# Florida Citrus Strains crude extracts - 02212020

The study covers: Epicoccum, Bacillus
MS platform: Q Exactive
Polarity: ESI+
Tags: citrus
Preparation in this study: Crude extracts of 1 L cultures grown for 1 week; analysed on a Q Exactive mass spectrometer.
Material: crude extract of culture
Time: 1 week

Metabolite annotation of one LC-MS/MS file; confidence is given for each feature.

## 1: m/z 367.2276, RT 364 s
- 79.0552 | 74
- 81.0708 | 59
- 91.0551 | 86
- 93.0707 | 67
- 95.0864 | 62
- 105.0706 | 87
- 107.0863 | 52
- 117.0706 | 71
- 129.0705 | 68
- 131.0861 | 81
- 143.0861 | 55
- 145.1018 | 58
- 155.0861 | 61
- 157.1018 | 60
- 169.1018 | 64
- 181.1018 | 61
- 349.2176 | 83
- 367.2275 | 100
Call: Composition C24H31O3+; not identified further.
Assigned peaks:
367.2275 = precursor
349.2176 = C24H29O2+ (H2O lost)
181.1018 = C14H13+
169.1018 = C13H13+
157.1018 = C12H13+
155.0861 = C12H11+
145.1018 = C11H13+
143.0861 = C11H11+
131.0861 = C10H11+
129.0705 = C10H9+
117.0706 = C9H9+
107.0863 = C8H11+
105.0706 = C8H9+
95.0864 = C7H11+
93.0707 = C7H9+
91.0551 = C7H7+
81.0708 = C6H9+
79.0552 = C6H7+

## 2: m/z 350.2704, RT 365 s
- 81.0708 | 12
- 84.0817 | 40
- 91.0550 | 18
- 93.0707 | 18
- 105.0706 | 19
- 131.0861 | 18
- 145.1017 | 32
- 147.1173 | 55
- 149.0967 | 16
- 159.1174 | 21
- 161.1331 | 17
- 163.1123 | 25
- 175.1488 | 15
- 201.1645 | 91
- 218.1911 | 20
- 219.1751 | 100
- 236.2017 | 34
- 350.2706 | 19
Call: C21H36NO3+; most likely C21H35NO3 as [M+H]+. No structure assigned.
Assigned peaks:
350.2706 = precursor
236.2017 = C15H26NO+
219.1751 = C15H23O+
218.1911 = C15H24N+
201.1645 = C15H21+
175.1488 = C13H19+
163.1123 = C11H15O+
161.1331 = C12H17+
159.1174 = C12H15+
149.0967 = C10H13O+
147.1173 = C11H15+
145.1017 = C11H13+
131.0861 = C10H11+
105.0706 = C8H9+
93.0707 = C7H9+
91.0550 = C7H7+
84.0817 = C5H10N+
81.0708 = C6H9+

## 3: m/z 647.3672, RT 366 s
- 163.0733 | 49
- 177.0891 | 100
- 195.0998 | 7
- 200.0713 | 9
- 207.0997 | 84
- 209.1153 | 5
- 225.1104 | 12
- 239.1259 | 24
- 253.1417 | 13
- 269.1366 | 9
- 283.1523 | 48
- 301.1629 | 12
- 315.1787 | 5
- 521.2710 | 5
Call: No annotation.

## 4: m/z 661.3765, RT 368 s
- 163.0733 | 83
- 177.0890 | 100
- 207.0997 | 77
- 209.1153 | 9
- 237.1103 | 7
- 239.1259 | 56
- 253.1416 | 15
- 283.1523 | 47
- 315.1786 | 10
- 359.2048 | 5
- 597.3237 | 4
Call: No confident match or formula.

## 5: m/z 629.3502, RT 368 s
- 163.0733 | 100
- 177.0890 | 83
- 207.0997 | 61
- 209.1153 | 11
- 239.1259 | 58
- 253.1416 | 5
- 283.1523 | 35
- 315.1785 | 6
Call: No confident match or formula.

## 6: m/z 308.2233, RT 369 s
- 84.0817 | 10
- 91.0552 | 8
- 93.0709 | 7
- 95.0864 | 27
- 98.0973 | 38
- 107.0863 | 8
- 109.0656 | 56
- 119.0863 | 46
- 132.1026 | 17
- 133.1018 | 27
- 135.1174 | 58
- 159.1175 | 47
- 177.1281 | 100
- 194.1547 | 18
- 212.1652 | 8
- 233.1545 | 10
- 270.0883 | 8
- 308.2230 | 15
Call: Composition C18H30NO3+; not identified further.
Assigned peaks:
308.2230 = precursor
233.1545 = C15H21O2+ (C3H9NO lost)
212.1652 = C12H22NO2+ (C6H8O lost)
194.1547 = C12H20NO+
177.1281 = C12H17O+
159.1175 = C12H15+
135.1174 = C10H15+
133.1018 = C10H13+
132.1026 = C6H14NO2+
119.0863 = C9H11+
109.0656 = C7H9O+
107.0863 = C8H11+
98.0973 = C6H12N+
95.0864 = C7H11+
93.0709 = C7H9+
91.0552 = C7H7+
84.0817 = C5H10N+

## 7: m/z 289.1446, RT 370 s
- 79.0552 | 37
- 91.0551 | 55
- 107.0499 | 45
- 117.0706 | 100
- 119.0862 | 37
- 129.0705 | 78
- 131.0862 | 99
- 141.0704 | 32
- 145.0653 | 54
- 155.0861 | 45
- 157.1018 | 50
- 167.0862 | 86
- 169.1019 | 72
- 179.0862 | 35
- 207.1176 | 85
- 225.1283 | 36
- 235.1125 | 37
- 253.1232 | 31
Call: Composition C17H21O4+; not identified further.
Assigned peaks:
253.1232 = C17H17O2+ (2 H2O lost)
235.1125 = C17H15O+ (3 H2O lost)
225.1283 = C16H17O+ (CH2O2 + H2O lost)
207.1176 = C16H15+ (CH6O4 lost)
179.0862 = C14H11+
169.1019 = C13H13+
167.0862 = C13H11+
157.1018 = C12H13+
155.0861 = C12H11+
145.0653 = C10H9O+
141.0704 = C11H9+
131.0862 = C10H11+
129.0705 = C10H9+
119.0862 = C9H11+
117.0706 = C9H9+
107.0499 = C7H7O+
91.0551 = C7H7+
79.0552 = C6H7+

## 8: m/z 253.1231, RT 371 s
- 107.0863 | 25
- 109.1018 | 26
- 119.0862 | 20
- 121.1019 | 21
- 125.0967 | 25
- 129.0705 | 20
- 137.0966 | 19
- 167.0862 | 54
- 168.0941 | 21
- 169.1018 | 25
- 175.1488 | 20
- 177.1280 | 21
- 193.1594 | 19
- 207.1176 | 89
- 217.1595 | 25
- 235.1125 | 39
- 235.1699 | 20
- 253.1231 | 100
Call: Composition C17H17O2+; not identified further.
Assigned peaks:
253.1231 = precursor
235.1125 = C17H15O+ (H2O lost)
207.1176 = C16H15+ (CH2O2 lost)
169.1018 = C13H13+ (C4H4O2 lost)
168.0941 = C13H12+•
167.0862 = C13H11+ (C4H6O2 lost)
137.0966 = C9H13O+
129.0705 = C10H9+
121.1019 = C9H13+
119.0862 = C9H11+
107.0863 = C8H11+
